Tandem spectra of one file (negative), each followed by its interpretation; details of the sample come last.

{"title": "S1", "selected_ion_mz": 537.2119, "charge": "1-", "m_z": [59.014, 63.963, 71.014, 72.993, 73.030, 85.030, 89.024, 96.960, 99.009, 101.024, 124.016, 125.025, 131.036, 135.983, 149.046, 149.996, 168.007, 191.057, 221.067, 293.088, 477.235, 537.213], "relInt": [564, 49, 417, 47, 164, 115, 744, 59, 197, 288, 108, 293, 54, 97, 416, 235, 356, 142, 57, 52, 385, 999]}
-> C24H38ClO11-; most likely C24H38O11 as [M+Cl]-. No structure assigned. CE 27.5.
Peak formulas, by exact mass: 537.213: precursor; 477.235: C22H37O11- loss of C2HCl; 293.088: C11H17O9-; 221.067: C8H13O7-; 191.057: C7H11O6-; 168.007: C7H4O5-•; 149.046: C5H9O5-; 131.036: C5H7O4-; 125.025: C6H5O3-; 124.016: C6H4O3-•; 101.024: C4H5O3-; 99.009: C4H3O3-; 89.024: C3H5O3-; 85.030: C4H5O2-; 73.030: C3H5O2-; 72.993: C2HO3-; 71.014: C3H3O2-; 59.014: C2H3O2-
Candidates for C24H38O11 [M+Cl]-, with the chance of each: CC(=O)C=CC1=C(C)CC(OC2OC(COC3OCC(O)(CO)C3O)C(O)C(O)C2O)CC1(C)C (38%); 3-Oxo-alpha-ionol 9-[apiosyl-(1->6)-glucoside], CC1=CC(=O)CC(C)(C)C1C=CC(C)OC1OC(COC2OCC(O)(CO)C2O)C(O)C(O)C1O (7%); none of these (55%)

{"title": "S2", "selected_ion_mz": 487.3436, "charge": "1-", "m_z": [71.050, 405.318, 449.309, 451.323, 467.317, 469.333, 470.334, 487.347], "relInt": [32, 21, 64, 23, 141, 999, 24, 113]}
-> Composition C30H47O5-; not identified further. CE 27.5.
Peak formulas, by exact mass: 487.347: precursor; 469.333: C30H45O4- loss of H2O

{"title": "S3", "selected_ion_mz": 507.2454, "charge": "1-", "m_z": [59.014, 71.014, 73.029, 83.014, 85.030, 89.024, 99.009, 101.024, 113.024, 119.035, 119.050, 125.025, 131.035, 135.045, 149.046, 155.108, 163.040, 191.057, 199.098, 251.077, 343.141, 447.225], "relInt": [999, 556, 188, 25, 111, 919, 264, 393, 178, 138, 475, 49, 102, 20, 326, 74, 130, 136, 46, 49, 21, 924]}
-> C23H39O12-; most likely C21H36O10 as [M+CH3COO]-. No structure assigned. Likely class: Prenol lipids. CE 27.5.
Peak formulas, by exact mass: 447.225: C21H35O10- loss of C2H4O2; 251.077: C9H15O8-; 199.098: C10H15O4-; 191.057: C7H11O6-; 163.040: C9H7O3-; 155.108: C9H15O2-; 149.046: C5H9O5-; 131.035: C5H7O4-; 125.025: C6H5O3-; 119.050: C8H7O-; 119.035: C4H7O4-; 113.024: C5H5O3-; 101.024: C4H5O3-; 99.009: C4H3O3-; 89.024: C3H5O3-; 85.030: C4H5O2-; 73.029: C3H5O2-; 71.014: C3H3O2-; 59.014: C2H3O2-

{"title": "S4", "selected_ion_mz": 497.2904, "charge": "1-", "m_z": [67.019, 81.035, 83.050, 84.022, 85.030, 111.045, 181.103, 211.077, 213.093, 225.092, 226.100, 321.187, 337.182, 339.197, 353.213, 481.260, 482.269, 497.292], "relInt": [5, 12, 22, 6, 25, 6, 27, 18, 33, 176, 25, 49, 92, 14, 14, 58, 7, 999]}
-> C30H41O6-; most likely C30H42O6 as [M-H]-. No structure assigned. CE 27.5.
Peak formulas, by exact mass: 497.292: precursor; 481.260: C29H37O6- loss of CH4; 353.213: C23H29O3-; 339.197: C22H27O3-; 337.182: C22H25O3-; 321.187: C22H25O2-; 226.100: C15H14O2-•; 225.092: C15H13O2-; 213.093: C14H13O2-; 211.077: C14H11O2-; 181.103: C14H13-; 85.030: C4H5O2-; 83.050: C5H7O-; 81.035: C5H5O-

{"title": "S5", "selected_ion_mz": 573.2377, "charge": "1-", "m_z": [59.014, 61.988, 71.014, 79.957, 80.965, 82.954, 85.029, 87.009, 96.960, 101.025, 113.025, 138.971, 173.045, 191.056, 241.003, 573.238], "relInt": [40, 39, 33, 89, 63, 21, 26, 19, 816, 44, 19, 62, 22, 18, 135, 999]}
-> C27H41O11S-; most likely C27H42O11S as [M-H]-. No structure assigned. CE 27.5.
Peak formulas, by exact mass: 573.238: precursor; 241.003: C6H9O8S-; 138.971: C2H3O5S-; 101.025: C4H5O3-; 96.960: HO4S-; 80.965: HO3S-; 71.014: C3H3O2-; 59.014: C2H3O2-

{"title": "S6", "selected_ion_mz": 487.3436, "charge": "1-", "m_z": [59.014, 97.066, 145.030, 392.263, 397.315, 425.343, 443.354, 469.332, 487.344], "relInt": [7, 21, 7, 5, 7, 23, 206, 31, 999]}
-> Composition C30H47O5-; not identified further. CE 27.5.
Peak formulas, by exact mass: 487.344: precursor; 469.332: C30H45O4- loss of H2O; 443.354: C29H47O3- loss of CO2; 425.343: C29H45O2- loss of CH2O3; 97.066: C6H9O-

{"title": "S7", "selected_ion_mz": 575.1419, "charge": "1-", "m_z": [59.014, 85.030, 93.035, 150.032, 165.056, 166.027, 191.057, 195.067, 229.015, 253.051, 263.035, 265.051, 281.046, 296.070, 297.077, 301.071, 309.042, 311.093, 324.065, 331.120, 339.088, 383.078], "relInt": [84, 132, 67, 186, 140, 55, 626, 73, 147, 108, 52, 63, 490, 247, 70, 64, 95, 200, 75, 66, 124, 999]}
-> Composition C27H27O14-; not identified further. CE 27.5.
Peak formulas, by exact mass: 383.078: C20H15O8-; 339.088: C19H15O6-; 331.120: C18H19O6-; 311.093: C18H15O5-; 309.042: C17H9O6-; 297.077: C17H13O5-; 296.070: C17H12O5-•; 281.046: C16H9O5-; 265.051: C16H9O4-; 253.051: C15H9O4-; 195.067: C10H11O4-; 191.057: C7H11O6-; 165.056: C9H9O3-; 150.032: C8H6O3-•; 93.035: C6H5O-; 85.030: C4H5O2-; 59.014: C2H3O2-

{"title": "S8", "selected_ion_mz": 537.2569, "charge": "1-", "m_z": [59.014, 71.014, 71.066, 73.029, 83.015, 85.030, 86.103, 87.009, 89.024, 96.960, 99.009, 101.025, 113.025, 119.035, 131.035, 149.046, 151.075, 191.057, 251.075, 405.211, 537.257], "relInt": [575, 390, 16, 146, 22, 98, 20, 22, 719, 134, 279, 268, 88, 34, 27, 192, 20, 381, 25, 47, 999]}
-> C24H41O13-; most likely C24H42O13 as [M-H]-. No structure assigned. CE 27.5.
Peak formulas, by exact mass: 537.257: precursor; 191.057: C7H11O6-; 149.046: C5H9O5-; 119.035: C4H7O4-; 113.025: C5H5O3-; 101.025: C4H5O3-; 99.009: C4H3O3-; 89.024: C3H5O3-; 85.030: C4H5O2-; 73.029: C3H5O2-; 71.014: C3H3O2-; 59.014: C2H3O2-

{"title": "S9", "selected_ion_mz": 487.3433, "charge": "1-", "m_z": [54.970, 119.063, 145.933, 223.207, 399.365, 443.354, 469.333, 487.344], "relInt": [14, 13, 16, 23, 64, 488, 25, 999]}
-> Composition C30H47O5-; not identified further. CE 27.5.
Peak formulas, by exact mass: 487.344: precursor; 469.333: C30H45O4- loss of H2O; 443.354: C29H47O3- loss of CO2; 399.365: C28H47O- loss of C2O4; 223.207: C15H27O-

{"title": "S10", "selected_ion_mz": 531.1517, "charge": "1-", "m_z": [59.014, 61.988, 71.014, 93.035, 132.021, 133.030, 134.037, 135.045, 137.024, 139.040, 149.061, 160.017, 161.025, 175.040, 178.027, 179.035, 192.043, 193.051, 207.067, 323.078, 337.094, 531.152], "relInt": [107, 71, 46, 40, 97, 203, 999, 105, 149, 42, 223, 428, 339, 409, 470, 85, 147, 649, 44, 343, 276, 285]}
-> Composition C26H27O12-; not identified further. CE 27.5.
Peak formulas, by exact mass: 531.152: precursor; 337.094: C16H17O8-; 323.078: C15H15O8-; 207.067: C11H11O4-; 193.051: C10H9O4-; 192.043: C10H8O4-•; 179.035: C9H7O4-; 178.027: C9H6O4-•; 175.040: C10H7O3-; 161.025: C9H5O3-; 149.061: C9H9O2-; 139.040: C7H7O3-; 137.024: C7H5O3-; 135.045: C8H7O2-; 134.037: C8H6O2-•; 133.030: C8H5O2-; 93.035: C6H5O-; 71.014: C3H3O2-; 59.014: C2H3O2-

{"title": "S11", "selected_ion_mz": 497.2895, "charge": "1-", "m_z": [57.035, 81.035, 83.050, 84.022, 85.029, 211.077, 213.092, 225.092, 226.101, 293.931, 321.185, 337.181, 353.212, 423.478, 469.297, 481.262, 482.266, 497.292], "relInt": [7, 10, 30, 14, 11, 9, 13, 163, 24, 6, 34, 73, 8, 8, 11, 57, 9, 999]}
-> C30H41O6-; most likely C30H42O6 as [M-H]-. No structure assigned. CE 27.5.
Peak formulas, by exact mass: 497.292: precursor; 469.297: C29H41O5- loss of CO; 353.212: C23H29O3-; 337.181: C22H25O3-; 226.101: C15H14O2-•; 225.092: C15H13O2-; 213.092: C14H13O2-; 211.077: C14H11O2-; 85.029: C4H5O2-; 83.050: C5H7O-; 81.035: C5H5O-; 57.035: C3H5O-

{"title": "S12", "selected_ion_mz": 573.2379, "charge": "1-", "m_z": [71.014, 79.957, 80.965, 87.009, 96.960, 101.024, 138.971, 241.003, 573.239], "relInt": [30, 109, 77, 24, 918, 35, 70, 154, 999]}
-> C27H41O11S-; most likely C27H42O11S as [M-H]-. No structure assigned. CE 27.5.
Peak formulas, by exact mass: 573.239: precursor; 241.003: C6H9O8S-; 138.971: C2H3O5S-; 96.960: HO4S-; 80.965: HO3S-

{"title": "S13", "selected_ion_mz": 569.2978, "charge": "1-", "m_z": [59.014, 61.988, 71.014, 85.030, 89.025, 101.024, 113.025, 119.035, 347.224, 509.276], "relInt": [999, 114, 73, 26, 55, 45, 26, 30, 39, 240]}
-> [M-H]- of C29H46O11; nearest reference C=C1C(OC2OC(CO)C(O)C(O)C2O)CC2C(C)(C)C(O)CCC2(C)C1CCC(C)=CCOC(=O)CC(=O)O, or a close isomer. CE 27.5.
Peak formulas, by exact mass: 113.025: C5H5O3-; 101.024: C4H5O3-; 89.025: C3H5O3-; 85.030: C4H5O2-; 71.014: C3H3O2-; 59.014: C2H3O2-

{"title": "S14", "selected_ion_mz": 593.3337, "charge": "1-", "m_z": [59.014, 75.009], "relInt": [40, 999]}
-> Composition C32H49O10-; not identified further. CE 27.5.
Peak formulas, by exact mass: 75.009: C2H3O3-; 59.014: C2H3O2-

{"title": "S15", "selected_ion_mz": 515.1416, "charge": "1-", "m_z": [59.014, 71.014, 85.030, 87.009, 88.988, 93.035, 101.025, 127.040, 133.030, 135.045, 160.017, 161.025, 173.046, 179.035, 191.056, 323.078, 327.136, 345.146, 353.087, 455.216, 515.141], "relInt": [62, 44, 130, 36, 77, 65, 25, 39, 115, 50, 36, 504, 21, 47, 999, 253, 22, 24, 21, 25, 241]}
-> Composition C22H27O14-; not identified further. CE 27.5.
Peak formulas, by exact mass: 515.141: precursor; 323.078: C15H15O8-; 191.056: C7H11O6-; 179.035: C9H7O4-; 161.025: C9H5O3-; 135.045: C8H7O2-; 133.030: C8H5O2-; 93.035: C6H5O-; 88.988: C2HO4-; 85.030: C4H5O2-; 71.014: C3H3O2-; 59.014: C2H3O2-

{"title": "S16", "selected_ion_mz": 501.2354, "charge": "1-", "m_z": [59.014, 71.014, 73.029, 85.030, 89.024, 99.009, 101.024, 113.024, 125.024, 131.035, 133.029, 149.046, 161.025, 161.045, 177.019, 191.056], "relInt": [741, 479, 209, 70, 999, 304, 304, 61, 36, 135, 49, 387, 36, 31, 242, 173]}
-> C24H37O11-; most likely C24H38O11 as [M-H]-. No structure assigned. CE 27.5.
Peak formulas, by exact mass: 191.056: C7H11O6-; 177.019: C9H5O4-; 149.046: C5H9O5-; 133.029: C8H5O2-; 131.035: C5H7O4-; 113.024: C5H5O3-; 101.024: C4H5O3-; 99.009: C4H3O3-; 89.024: C3H5O3-; 85.030: C4H5O2-; 73.029: C3H5O2-; 71.014: C3H3O2-; 59.014: C2H3O2-
Candidates for C24H38O11 [M-H]-, with the chance of each: 3-Oxo-alpha-ionol 9-[apiosyl-(1->6)-glucoside], CC1=CC(=O)CC(C)(C)C1C=CC(C)OC1OC(COC2OCC(O)(CO)C2O)C(O)C(O)C1O (9%); CC(=O)C=CC1=C(C)CC(OC2OC(COC3OCC(O)(CO)C3O)C(O)C(O)C2O)CC1(C)C (9%); none of these (82%)

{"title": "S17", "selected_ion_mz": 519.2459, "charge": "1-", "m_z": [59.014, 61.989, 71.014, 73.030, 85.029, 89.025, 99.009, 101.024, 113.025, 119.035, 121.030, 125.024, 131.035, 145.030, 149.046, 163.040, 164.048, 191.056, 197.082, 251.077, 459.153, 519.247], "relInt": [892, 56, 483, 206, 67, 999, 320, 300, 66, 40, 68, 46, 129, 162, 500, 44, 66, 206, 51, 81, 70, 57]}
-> C24H39O12-; most likely C24H40O12 as [M-H]-. No structure assigned. CE 27.5.
Peak formulas, by exact mass: 519.247: precursor; 251.077: C9H15O8-; 197.082: C10H13O4-; 191.056: C7H11O6-; 163.040: C9H7O3-; 149.046: C5H9O5-; 145.030: C9H5O2-; 131.035: C5H7O4-; 125.024: C6H5O3-; 121.030: C7H5O2-; 119.035: C4H7O4-; 113.025: C5H5O3-; 101.024: C4H5O3-; 99.009: C4H3O3-; 89.025: C3H5O3-; 85.029: C4H5O2-; 73.030: C3H5O2-; 71.014: C3H3O2-; 59.014: C2H3O2-

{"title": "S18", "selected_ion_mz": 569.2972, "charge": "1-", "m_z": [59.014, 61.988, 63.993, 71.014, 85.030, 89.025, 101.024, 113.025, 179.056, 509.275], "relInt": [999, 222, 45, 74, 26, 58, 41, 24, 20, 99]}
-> [M-H]- of C29H46O11; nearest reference C=C1C(OC2OC(CO)C(O)C(O)C2O)CC2C(C)(C)C(O)CCC2(C)C1CCC(C)=CCOC(=O)CC(=O)O, or a close isomer. CE 27.5.
Peak formulas, by exact mass: 113.025: C5H5O3-; 101.024: C4H5O3-; 89.025: C3H5O3-; 85.030: C4H5O2-; 71.014: C3H3O2-; 59.014: C2H3O2-

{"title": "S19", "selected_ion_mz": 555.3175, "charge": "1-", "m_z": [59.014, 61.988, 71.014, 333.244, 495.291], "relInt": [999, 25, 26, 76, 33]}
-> Composition C29H47O10-; not identified further. CE 27.5.
Peak formulas, by exact mass: 333.244: C21H33O3-; 59.014: C2H3O2-

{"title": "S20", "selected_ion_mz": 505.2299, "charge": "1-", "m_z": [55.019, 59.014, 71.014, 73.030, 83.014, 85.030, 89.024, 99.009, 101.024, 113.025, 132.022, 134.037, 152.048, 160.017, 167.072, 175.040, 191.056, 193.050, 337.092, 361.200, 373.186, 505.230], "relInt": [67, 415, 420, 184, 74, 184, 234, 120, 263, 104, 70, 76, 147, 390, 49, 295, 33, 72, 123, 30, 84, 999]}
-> C23H37O12-; most likely C23H38O12 as [M-H]-. No structure assigned. CE 27.5.
Peak formulas, by exact mass: 505.230: precursor; 373.186: C18H29O8-; 193.050: C10H9O4-; 191.056: C7H11O6-; 175.040: C10H7O3-; 167.072: C9H11O3-; 152.048: C8H8O3-•; 134.037: C8H6O2-•; 113.025: C5H5O3-; 101.024: C4H5O3-; 99.009: C4H3O3-; 89.024: C3H5O3-; 85.030: C4H5O2-; 83.014: C4H3O2-; 73.030: C3H5O2-; 71.014: C3H3O2-; 59.014: C2H3O2-; 55.019: C3H3O-

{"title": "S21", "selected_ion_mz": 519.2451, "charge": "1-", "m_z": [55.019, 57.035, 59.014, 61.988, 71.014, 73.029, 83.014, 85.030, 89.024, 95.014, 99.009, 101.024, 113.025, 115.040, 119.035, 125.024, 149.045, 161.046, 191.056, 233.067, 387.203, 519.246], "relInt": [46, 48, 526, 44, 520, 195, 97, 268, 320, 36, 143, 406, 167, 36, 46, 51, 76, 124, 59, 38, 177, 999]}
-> Composition C24H39O12-; not identified further. CE 27.5.
Peak formulas, by exact mass: 519.246: precursor; 387.203: C19H31O8-; 233.067: C9H13O7-; 191.056: C7H11O6-; 161.046: C6H9O5-; 149.045: C5H9O5-; 125.024: C6H5O3-; 119.035: C4H7O4-; 115.040: C5H7O3-; 113.025: C5H5O3-; 101.024: C4H5O3-; 99.009: C4H3O3-; 95.014: C5H3O2-; 89.024: C3H5O3-; 85.030: C4H5O2-; 83.014: C4H3O2-; 73.029: C3H5O2-; 71.014: C3H3O2-; 59.014: C2H3O2-; 57.035: C3H5O-; 55.019: C3H3O-

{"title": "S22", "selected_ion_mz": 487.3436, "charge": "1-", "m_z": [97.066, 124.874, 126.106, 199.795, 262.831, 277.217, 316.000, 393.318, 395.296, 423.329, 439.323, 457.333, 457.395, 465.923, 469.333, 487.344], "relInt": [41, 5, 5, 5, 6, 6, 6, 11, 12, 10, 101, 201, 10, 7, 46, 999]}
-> Composition C30H47O5-; not identified further. CE 27.5.
Peak formulas, by exact mass: 487.344: precursor; 469.333: C30H45O4- loss of H2O; 457.333: C29H45O4- loss of CH2O; 439.323: C29H43O3- loss of CH4O2; 395.296: C27H39O2- loss of C3H8O3; 393.318: C28H41O- loss of C2H6O4; 97.066: C6H9O-

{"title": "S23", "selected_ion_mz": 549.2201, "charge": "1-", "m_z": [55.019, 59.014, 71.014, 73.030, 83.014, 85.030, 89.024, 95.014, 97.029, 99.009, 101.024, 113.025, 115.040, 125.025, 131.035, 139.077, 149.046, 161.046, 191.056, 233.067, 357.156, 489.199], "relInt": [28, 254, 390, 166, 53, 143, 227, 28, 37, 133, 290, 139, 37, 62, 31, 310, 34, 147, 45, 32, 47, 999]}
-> C24H37O14-; most likely C22H34O12 as [M+CH3COO]-. No structure assigned. CE 27.5.
Peak formulas, by exact mass: 489.199: C22H33O12- loss of C2H4O2; 357.156: C17H25O8-; 191.056: C7H11O6-; 161.046: C6H9O5-; 139.077: C8H11O2-; 125.025: C6H5O3-; 113.025: C5H5O3-; 101.024: C4H5O3-; 99.009: C4H3O3-; 89.024: C3H5O3-; 85.030: C4H5O2-; 83.014: C4H3O2-; 73.030: C3H5O2-; 71.014: C3H3O2-; 59.014: C2H3O2-

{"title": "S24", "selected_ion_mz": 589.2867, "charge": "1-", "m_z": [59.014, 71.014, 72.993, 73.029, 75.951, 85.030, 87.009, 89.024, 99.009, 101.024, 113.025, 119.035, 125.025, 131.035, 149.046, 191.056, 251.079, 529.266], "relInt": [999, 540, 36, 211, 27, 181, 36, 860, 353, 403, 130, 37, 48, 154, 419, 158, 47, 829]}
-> Composition C28H45O13-; not identified further. CE 27.5.
Peak formulas, by exact mass: 529.266: C26H41O11- loss of C2H4O2; 191.056: C7H11O6-; 149.046: C5H9O5-; 131.035: C5H7O4-; 125.025: C6H5O3-; 113.025: C5H5O3-; 101.024: C4H5O3-; 99.009: C4H3O3-; 89.024: C3H5O3-; 85.030: C4H5O2-; 73.029: C3H5O2-; 71.014: C3H3O2-; 59.014: C2H3O2-

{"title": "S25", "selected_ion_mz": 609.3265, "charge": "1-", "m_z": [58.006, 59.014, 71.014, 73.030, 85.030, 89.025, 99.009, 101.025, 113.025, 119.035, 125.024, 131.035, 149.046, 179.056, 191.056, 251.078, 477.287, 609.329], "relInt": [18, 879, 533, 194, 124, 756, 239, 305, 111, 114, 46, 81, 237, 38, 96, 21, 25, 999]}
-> C32H49O11-; most likely C32H50O11 as [M-H]-. No structure assigned. CE 27.5.
Peak formulas, by exact mass: 609.329: precursor; 191.056: C7H11O6-; 179.056: C6H11O6-; 149.046: C5H9O5-; 131.035: C5H7O4-; 125.024: C6H5O3-; 119.035: C4H7O4-; 113.025: C5H5O3-; 101.025: C4H5O3-; 99.009: C4H3O3-; 89.025: C3H5O3-; 85.030: C4H5O2-; 73.030: C3H5O2-; 71.014: C3H3O2-; 59.014: C2H3O2-
Candidates for C32H50O11 [M-H]-, with the chance of each: CC(=O)C1CCC2C3CC=C4CC(OC5OC(COC6OCC(O)(CO)C6O)C(O)C(O)C5O)CCC4(C)C3CCC12C (35%); none of these (65%)

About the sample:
Organism listed for the study: Crataegus pinnatifida
MS platform: Q Exactive
Dataset: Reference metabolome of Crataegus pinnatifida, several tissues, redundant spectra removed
